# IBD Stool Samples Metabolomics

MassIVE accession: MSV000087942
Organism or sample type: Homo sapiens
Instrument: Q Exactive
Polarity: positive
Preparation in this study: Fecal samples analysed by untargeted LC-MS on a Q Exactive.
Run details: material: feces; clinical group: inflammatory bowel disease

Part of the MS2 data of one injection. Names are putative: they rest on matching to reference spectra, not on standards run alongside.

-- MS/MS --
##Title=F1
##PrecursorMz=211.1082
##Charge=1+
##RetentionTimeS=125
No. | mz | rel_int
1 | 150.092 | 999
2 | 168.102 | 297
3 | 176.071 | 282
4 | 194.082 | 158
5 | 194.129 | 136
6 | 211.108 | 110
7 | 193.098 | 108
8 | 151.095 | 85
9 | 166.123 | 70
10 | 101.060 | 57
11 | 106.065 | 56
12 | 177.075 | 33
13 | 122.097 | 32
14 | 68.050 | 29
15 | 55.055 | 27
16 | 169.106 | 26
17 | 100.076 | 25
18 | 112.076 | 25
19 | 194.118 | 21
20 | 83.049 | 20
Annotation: Ion C10H15N2O3+, likely [M+H]+ of C10H14N2O3; structure open.
Ranked candidates for C10H14N2O3 [M+H]+: 0.10 NC(=O)c1ccn(CCCCC(=O)O)c1 (in silico) | 0.90 not listed
Annotated peaks: m/z 101.060 C5H9O2+ | m/z 106.065 C7H8N+ | m/z 150.092 C9H12NO+ (loss of CH3NO2) | m/z 168.102 C9H14NO2+ (loss of HNCO) | m/z 176.071 C10H10NO2+ (loss of H2O + NH3) | m/z 193.098 C10H13N2O2+ (loss of H2O) | m/z 194.082 C10H12NO3+ (loss of NH3) | m/z 211.108 C10H15N2O3+ precursor

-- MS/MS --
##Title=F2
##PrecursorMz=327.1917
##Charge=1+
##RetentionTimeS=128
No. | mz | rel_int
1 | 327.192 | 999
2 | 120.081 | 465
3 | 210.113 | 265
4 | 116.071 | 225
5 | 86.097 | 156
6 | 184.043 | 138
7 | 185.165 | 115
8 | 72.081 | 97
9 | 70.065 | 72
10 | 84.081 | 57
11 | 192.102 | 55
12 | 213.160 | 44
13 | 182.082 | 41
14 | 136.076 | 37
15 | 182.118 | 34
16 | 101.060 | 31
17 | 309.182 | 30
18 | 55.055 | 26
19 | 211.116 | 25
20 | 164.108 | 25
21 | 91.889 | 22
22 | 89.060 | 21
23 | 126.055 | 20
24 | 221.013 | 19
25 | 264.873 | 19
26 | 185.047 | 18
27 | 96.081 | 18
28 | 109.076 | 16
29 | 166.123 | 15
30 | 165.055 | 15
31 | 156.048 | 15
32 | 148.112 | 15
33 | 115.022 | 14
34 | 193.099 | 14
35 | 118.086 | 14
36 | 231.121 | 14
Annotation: Ion C16H27N2O5+, likely [M+H]+ of C16H26N2O5; structure open. Likely class: Carboxylic acids and derivatives.
Annotated peaks: m/z 55.055 C4H7+ | m/z 70.065 C4H8N+ | m/z 72.081 C4H10N+ | m/z 84.081 C5H10N+ | m/z 86.097 C5H12N+ | m/z 89.060 C4H9O2+ | m/z 101.060 C5H9O2+ | m/z 116.071 C5H10NO2+ | m/z 120.081 C8H10N+ | m/z 126.055 C6H8NO2+ | m/z 136.076 C8H10NO+ | m/z 164.108 C10H14NO+ | m/z 182.082 C9H12NO3+ | m/z 182.118 C10H16NO2+ | m/z 185.165 C10H21N2O+ | m/z 192.102 C11H14NO2+ | m/z 210.113 C11H16NO3+ | m/z 213.160 C11H21N2O2+ | m/z 309.182 C16H25N2O4+ (loss of H2O) | m/z 327.192 C16H27N2O5+ precursor

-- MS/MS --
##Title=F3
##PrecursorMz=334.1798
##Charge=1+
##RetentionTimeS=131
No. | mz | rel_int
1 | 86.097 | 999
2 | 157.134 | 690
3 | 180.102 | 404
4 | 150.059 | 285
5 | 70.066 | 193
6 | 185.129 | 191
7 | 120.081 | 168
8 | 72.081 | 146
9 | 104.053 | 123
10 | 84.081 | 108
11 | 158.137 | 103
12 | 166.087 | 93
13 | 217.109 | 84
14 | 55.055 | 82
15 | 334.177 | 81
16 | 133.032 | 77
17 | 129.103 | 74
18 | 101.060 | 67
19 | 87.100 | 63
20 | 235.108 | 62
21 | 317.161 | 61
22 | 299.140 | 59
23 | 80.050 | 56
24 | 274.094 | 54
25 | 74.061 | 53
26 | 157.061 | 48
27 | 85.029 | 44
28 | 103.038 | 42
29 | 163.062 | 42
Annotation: Ion C14H28N3O4S+, likely [M+H]+ of C14H27N3O4S; structure open.
Annotated peaks: m/z 55.055 C4H7+ | m/z 70.066 C4H8N+ | m/z 72.081 C4H10N+ | m/z 74.061 C3H8NO+ | m/z 80.050 C5H6N+ | m/z 84.081 C5H10N+ | m/z 85.029 C4H5O2+ | m/z 86.097 C5H12N+ | m/z 101.060 C5H9O2+ | m/z 104.053 C4H10NS+ | m/z 120.081 C8H10N+ | m/z 129.103 C6H13N2O+ | m/z 133.032 C5H9O2S+ | m/z 150.059 C5H12NO2S+ | m/z 157.061 C6H9N2O3+ | m/z 157.134 C8H17N2O+ | m/z 166.087 C9H12NO2+ | m/z 180.102 C10H14NO2+ | m/z 185.129 C9H17N2O2+ | m/z 334.177 C14H28N3O4S+ precursor

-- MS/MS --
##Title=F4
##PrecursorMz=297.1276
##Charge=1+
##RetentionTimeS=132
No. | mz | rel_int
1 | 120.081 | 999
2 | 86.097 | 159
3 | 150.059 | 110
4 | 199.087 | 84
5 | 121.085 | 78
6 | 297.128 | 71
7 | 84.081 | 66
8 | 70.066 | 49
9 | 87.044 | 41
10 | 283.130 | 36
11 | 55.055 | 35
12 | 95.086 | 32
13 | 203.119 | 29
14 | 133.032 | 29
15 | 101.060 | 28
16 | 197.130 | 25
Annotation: [M+H]+ of C14H20N2O3S. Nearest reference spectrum H-Phe-Met-OH, CSCCC(NC(=O)C(N)Cc1ccccc1)C(=O)O; the fit is partial, so an isomer is as likely. (Organic acids and derivatives > Carboxylic acids and derivatives).
Annotated peaks: m/z 70.066 C4H8N+ | m/z 84.081 C5H10N+ | m/z 86.097 C5H12N+ | m/z 120.081 C8H10N+ | m/z 133.032 C5H9O2S+ | m/z 150.059 C5H12NO2S+ | m/z 203.119 C12H15N2O+ (loss of C2H6O2S) | m/z 297.128 C14H21N2O3S+ precursor

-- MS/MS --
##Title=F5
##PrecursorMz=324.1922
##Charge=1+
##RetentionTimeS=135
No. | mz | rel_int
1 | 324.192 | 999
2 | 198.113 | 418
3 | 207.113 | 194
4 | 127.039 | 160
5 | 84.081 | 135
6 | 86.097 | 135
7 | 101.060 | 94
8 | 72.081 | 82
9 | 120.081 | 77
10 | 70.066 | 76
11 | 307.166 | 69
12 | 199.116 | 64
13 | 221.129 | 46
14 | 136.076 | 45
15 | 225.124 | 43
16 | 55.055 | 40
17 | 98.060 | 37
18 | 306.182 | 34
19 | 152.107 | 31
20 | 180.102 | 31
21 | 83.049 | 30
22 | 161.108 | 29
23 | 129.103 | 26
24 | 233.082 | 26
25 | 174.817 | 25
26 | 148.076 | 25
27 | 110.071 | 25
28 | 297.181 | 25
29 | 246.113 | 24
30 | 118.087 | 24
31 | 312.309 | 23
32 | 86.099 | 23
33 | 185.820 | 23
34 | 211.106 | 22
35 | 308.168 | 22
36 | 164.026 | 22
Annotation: The ion is C16H26N3O4+.
Annotated peaks: m/z 55.055 C4H7+ | m/z 70.066 C4H8N+ | m/z 72.081 C4H10N+ | m/z 83.049 C5H7O+ | m/z 84.081 C5H10N+ | m/z 86.097 C5H12N+ | m/z 98.060 C5H8NO+ | m/z 101.060 C5H9O2+ | m/z 110.071 C5H8N3+ | m/z 118.087 C5H12NO2+ | m/z 120.081 C8H10N+ | m/z 127.039 C6H7O3+ | m/z 129.103 C6H13N2O+ | m/z 136.076 C8H10NO+ | m/z 148.076 C9H10NO+ | m/z 152.107 C9H14NO+ | m/z 161.108 C10H13N2+ | m/z 180.102 C10H14NO2+ | m/z 198.113 C10H16NO3+ | m/z 207.113 C11H15N2O2+ | m/z 221.129 C12H17N2O2+ | m/z 225.124 C11H17N2O3+ (loss of C5H9NO) | m/z 246.113 C14H16NO3+ (loss of C2H10N2O) | m/z 297.181 C15H25N2O4+ (loss of HCN) | m/z 306.182 C16H24N3O3+ (loss of H2O) | m/z 307.166 C16H23N2O4+ (loss of NH3) | m/z 324.192 C16H26N3O4+ precursor

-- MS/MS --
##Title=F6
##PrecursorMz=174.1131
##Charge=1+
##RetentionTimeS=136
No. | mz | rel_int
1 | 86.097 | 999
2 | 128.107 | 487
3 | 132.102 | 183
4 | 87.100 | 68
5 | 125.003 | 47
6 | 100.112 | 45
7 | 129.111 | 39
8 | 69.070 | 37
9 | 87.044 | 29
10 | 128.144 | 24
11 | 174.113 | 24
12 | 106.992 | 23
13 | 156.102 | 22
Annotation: [M+H]+, C8H15NO3, CC(=O)NC(CC(C)C)C(=O)O, N-acetyl-l-leucine [level 2] The isomer N-Acetyl-D-allo-isoleucine (CCC(C)C(N=C(C)O)C(=O)O) fits about as well. Belongs to Carboxylic acids and derivatives.
Annotated peaks: m/z 86.097 C5H12N+ (loss of C3H4O3) | m/z 128.107 C7H14NO+ (loss of CH2O2) | m/z 132.102 C6H14NO2+ (loss of C2H2O) | m/z 156.102 C8H14NO2+ (loss of H2O) | m/z 174.113 C8H16NO3+ precursor

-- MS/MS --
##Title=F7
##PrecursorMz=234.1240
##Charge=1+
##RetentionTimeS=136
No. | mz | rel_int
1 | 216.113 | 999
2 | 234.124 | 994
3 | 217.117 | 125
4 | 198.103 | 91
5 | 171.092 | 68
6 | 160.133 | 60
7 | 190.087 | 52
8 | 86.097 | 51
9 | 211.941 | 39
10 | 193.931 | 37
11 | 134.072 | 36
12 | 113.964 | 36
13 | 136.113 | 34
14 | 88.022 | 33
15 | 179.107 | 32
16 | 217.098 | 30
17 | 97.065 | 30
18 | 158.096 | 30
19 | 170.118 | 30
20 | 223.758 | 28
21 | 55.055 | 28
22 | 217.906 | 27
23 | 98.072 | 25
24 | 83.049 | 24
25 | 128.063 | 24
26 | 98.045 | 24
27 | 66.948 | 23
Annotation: Ion formula probably C12H16N3O2+.
Annotated peaks: m/z 86.097 C5H12N+ | m/z 171.092 C11H11N2+ (loss of CH5NO2) | m/z 190.087 C11H12NO2+ (loss of CH4N2) | m/z 198.103 C12H12N3+ (loss of 2 H2O) | m/z 216.113 C12H14N3O+ (loss of H2O) | m/z 234.124 C12H16N3O2+ precursor

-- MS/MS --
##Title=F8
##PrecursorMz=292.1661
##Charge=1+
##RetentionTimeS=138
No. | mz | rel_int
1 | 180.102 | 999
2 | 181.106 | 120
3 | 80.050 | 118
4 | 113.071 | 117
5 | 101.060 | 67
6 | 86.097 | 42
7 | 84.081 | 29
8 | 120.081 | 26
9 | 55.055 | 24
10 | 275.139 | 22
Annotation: Ion formula probably C15H22N3O3+.
Annotated peaks: m/z 80.050 C5H6N+ | m/z 86.097 C5H12N+ | m/z 101.060 C5H9O2+ | m/z 113.071 C5H9N2O+ | m/z 180.102 C10H14NO2+

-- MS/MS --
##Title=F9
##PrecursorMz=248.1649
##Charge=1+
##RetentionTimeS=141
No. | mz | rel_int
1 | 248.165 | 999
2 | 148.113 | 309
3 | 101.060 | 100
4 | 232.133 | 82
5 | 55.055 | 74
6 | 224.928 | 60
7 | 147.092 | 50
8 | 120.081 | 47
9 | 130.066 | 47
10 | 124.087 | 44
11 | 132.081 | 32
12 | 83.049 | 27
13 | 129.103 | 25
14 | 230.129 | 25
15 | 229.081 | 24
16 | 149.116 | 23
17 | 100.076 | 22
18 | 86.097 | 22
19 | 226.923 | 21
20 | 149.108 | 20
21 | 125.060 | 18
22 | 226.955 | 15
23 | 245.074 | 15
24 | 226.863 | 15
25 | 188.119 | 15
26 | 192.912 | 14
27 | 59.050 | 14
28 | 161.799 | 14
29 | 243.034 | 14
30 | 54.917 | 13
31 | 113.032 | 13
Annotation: The ion is C15H22NO2+.
Annotated peaks: m/z 55.055 C4H7+ | m/z 59.050 C3H7O+ | m/z 83.049 C5H7O+ | m/z 86.097 C5H12N+ | m/z 100.076 C5H10NO+ | m/z 101.060 C5H9O2+ | m/z 120.081 C8H10N+ | m/z 125.060 C7H9O2+ | m/z 130.066 C9H8N+ | m/z 132.081 C9H10N+ | m/z 148.113 C10H14N+ | m/z 232.133 C14H18NO2+ (loss of CH4) | m/z 248.165 C15H22NO2+ precursor

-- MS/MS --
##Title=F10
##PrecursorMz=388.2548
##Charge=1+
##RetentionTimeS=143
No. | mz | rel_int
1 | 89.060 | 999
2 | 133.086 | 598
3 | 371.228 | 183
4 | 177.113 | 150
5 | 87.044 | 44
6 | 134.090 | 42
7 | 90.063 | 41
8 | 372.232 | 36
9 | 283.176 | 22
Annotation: C16H34O9, seen as [M+NH4]+; assigned to Octaethylene glycol, OCCOCCOCCOCCOCCOCCOCCOCCO. Likely class: Organooxygen compounds.
Ranked candidates for C16H34O9 [M+NH4]+: 0.90 Octaethylene glycol, OCCOCCOCCOCCOCCOCCOCCOCCO | 0.10 not listed
Annotated peaks: m/z 87.044 C4H7O2+ | m/z 89.060 C4H9O2+ | m/z 133.086 C6H13O3+ | m/z 177.113 C8H17O4+ | m/z 371.228 C16H35O9+ (loss of NH3)

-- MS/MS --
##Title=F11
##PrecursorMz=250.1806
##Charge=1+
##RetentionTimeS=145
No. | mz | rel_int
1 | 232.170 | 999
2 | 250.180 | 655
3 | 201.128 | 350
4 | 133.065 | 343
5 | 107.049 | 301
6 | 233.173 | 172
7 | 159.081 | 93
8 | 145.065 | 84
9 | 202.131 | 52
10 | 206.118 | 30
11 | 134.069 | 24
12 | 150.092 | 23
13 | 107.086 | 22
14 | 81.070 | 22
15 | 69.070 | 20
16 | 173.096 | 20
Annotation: C15H23NO2, seen as [M+H]+. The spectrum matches N,O-Didesvenlafaxine, CNCC(c1ccc(O)cc1)C1(O)CCCCC1 (MSI level 2). Compound class: Organooxygen compounds.
Annotated peaks: m/z 69.070 C5H9+ | m/z 81.070 C6H9+ | m/z 107.049 C7H7O+ | m/z 133.065 C9H9O+ | m/z 150.092 C9H12NO+ | m/z 173.096 C12H13O+ (loss of C3H11NO) | m/z 201.128 C14H17O+ (loss of CH7NO) | m/z 232.170 C15H22NO+ (loss of H2O) | m/z 250.180 C15H24NO2+ precursor

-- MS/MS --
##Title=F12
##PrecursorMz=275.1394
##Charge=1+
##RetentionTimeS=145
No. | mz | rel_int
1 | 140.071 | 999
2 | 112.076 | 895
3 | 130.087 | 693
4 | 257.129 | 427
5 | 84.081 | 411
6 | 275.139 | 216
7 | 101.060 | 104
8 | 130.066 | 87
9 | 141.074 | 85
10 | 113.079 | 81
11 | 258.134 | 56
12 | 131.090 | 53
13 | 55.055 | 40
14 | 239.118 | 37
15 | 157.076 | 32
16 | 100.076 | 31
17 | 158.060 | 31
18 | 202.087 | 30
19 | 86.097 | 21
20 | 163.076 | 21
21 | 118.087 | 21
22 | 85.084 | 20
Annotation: Ion C15H19N2O3+, likely [M+H]+ of C15H18N2O3; structure open.
Ranked candidates for C15H18N2O3 [M+H]+: 0.10 O=C(O)CCCCNCC(=O)c1c[nH]c2ccccc12 (in silico) | 0.90 not listed
Annotated peaks: m/z 55.055 C4H7+ | m/z 84.081 C5H10N+ | m/z 101.060 C5H9O2+ | m/z 112.076 C6H10NO+ | m/z 130.066 C9H8N+ | m/z 130.087 C6H12NO2+ | m/z 140.071 C7H10NO2+ | m/z 257.129 C15H17N2O2+ (loss of H2O) | m/z 275.139 C15H19N2O3+ precursor

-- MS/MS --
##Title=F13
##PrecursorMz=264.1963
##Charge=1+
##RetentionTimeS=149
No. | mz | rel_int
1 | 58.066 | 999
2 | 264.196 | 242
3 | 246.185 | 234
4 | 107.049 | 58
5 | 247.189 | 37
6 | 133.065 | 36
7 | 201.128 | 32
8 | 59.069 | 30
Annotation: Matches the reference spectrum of Desvenlafaxine. Formula C16H25NO2, ion [M+H]+, structure CN(C)CC(c1ccc(O)cc1)C1(O)CCCCC1. Compound class: Organic oxygen compounds > Organooxygen compounds.
Annotated peaks: m/z 58.066 C3H8N+ dimethyliminium | m/z 107.049 C7H7O+ | m/z 133.065 C9H9O+ | m/z 201.128 C14H17O+ (loss of C2H9NO) | m/z 246.185 C16H24NO+ (loss of H2O) | m/z 264.196 C16H26NO2+ precursor

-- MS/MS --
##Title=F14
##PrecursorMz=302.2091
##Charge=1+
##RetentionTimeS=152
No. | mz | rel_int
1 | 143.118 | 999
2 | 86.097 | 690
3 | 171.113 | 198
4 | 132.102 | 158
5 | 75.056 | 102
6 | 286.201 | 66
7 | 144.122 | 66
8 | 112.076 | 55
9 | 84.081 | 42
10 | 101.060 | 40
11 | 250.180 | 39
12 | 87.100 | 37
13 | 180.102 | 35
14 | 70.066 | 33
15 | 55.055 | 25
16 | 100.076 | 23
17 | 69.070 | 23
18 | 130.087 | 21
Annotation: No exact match. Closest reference: ValylIsoleucine, CCC(C)C(NC(=O)C(N)C(C)C)C(=O)O ([M+H]+ 231.1703), shifted by +71.0371 (+C3H5NO). That gives C14H27N3O4 ([M+H]+). The link is tentative.
Annotated peaks: m/z 55.055 C4H7+ | m/z 70.066 C4H8N+ | m/z 84.081 C5H10N+ | m/z 86.097 C5H12N+ | m/z 132.102 C6H14NO2+ | m/z 143.118 C7H15N2O+

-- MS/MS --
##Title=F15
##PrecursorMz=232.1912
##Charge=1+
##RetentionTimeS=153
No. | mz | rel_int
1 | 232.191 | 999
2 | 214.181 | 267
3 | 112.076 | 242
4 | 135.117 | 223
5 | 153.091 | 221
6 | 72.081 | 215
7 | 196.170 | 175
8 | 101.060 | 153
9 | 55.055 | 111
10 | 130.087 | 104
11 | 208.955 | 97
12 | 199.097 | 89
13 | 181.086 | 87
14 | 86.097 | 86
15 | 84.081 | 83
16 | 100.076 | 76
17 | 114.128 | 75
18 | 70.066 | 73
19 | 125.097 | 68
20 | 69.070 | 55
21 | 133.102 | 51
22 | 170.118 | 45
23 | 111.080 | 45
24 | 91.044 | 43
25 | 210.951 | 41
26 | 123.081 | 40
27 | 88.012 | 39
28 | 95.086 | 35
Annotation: Ion C12H26NO3+, likely [M+H]+ of C12H25NO3; structure open.
Annotated peaks: m/z 55.055 C4H7+ | m/z 69.070 C5H9+ | m/z 70.066 C4H8N+ | m/z 72.081 C4H10N+ | m/z 84.081 C5H10N+ | m/z 86.097 C5H12N+ | m/z 95.086 C7H11+ | m/z 100.076 C5H10NO+ | m/z 101.060 C5H9O2+ | m/z 111.080 C7H11O+ | m/z 112.076 C6H10NO+ | m/z 114.128 C7H16N+ | m/z 123.081 C8H11O+ | m/z 125.097 C8H13O+ | m/z 130.087 C6H12NO2+ | m/z 133.102 C10H13+ (loss of C2H13NO3) | m/z 135.117 C10H15+ (loss of C2H11NO3) | m/z 170.118 C9H16NO2+ (loss of C3H10O) | m/z 196.170 C12H22NO+ (loss of 2 H2O) | m/z 214.181 C12H24NO2+ (loss of H2O) | m/z 232.191 C12H26NO3+ precursor

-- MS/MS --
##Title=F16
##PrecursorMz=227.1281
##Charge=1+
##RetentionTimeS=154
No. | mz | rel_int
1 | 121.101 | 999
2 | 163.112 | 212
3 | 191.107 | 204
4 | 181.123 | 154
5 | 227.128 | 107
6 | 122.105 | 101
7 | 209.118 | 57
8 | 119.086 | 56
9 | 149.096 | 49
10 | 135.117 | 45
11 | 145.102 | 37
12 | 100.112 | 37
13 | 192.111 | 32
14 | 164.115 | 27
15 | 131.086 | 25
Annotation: The ion is C12H19O4+.
Annotated peaks: m/z 119.086 C9H11+ | m/z 121.101 C9H13+ | m/z 135.117 C10H15+ (loss of C2H4O4) | m/z 149.096 C10H13O+ (loss of C2H6O3) | m/z 163.112 C11H15O+ (loss of CH2O2 + H2O) | m/z 181.123 C11H17O2+ (loss of CH2O2) | m/z 191.107 C12H15O2+ (loss of 2 H2O) | m/z 209.118 C12H17O3+ (loss of H2O) | m/z 227.128 C12H19O4+ precursor

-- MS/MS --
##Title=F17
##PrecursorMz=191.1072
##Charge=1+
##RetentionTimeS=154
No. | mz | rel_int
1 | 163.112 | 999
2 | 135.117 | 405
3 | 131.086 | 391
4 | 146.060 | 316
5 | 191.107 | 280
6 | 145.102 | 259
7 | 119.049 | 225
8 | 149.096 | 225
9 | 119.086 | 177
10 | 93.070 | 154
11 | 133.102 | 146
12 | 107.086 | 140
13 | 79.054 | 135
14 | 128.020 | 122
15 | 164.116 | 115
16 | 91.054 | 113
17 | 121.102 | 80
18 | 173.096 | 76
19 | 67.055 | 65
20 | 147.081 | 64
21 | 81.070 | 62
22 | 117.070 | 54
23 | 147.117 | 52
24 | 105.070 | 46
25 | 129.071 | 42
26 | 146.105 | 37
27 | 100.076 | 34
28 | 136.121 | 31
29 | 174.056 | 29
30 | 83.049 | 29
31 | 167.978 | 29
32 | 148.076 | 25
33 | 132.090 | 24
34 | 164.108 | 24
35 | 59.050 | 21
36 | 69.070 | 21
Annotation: The ion is C12H15O2+.
Annotated peaks: m/z 67.055 C5H7+ | m/z 79.054 C6H7+ | m/z 81.070 C6H9+ | m/z 91.054 C7H7+ | m/z 93.070 C7H9+ (loss of C5H6O2) | m/z 105.070 C8H9+ (loss of C4H6O2) | m/z 107.086 C8H11+ (loss of C4H4O2) | m/z 117.070 C9H9+ (loss of C3H6O2) | m/z 119.049 C8H7O+ (loss of C4H8O) | m/z 119.086 C9H11+ (loss of C3H4O2) | m/z 121.102 C9H13+ (loss of C3H2O2) | m/z 129.071 C10H9+ (loss of C2H6O2) | m/z 131.086 C10H11+ (loss of C2H4O2) | m/z 133.102 C10H13+ (loss of C2H2O2) | m/z 135.117 C10H15+ (loss of C2O2) | m/z 145.102 C11H13+ (loss of CH2O2) | m/z 147.081 C10H11O+ (loss of C2H4O) | m/z 147.117 C11H15+ (loss of CO2) | m/z 149.096 C10H13O+ (loss of C2H2O) | m/z 163.112 C11H15O+ (loss of CO) | m/z 173.096 C12H13O+ (loss of H2O) | m/z 191.107 C12H15O2+ precursor

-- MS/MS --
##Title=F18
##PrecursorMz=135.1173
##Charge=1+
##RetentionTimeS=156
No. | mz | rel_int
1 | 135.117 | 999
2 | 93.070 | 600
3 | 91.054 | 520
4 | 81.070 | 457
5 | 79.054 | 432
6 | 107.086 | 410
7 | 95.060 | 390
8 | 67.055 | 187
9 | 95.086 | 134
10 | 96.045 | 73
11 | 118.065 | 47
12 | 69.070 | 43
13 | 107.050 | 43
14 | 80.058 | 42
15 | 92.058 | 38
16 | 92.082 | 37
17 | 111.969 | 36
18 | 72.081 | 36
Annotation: The ion is C10H15+. May be an in-source fragment of F15.
Annotated peaks: m/z 67.055 C5H7+ (loss of C5H8) | m/z 69.070 C5H9+ (loss of C5H6) | m/z 79.054 C6H7+ (loss of C4H8) | m/z 81.070 C6H9+ (loss of C4H6) | m/z 91.054 C7H7+ (loss of C3H8) | m/z 93.070 C7H9+ (loss of C3H6) | m/z 95.086 C7H11+ (loss of C3H4) | m/z 107.086 C8H11+ (loss of C2H4) | m/z 135.117 C10H15+ precursor
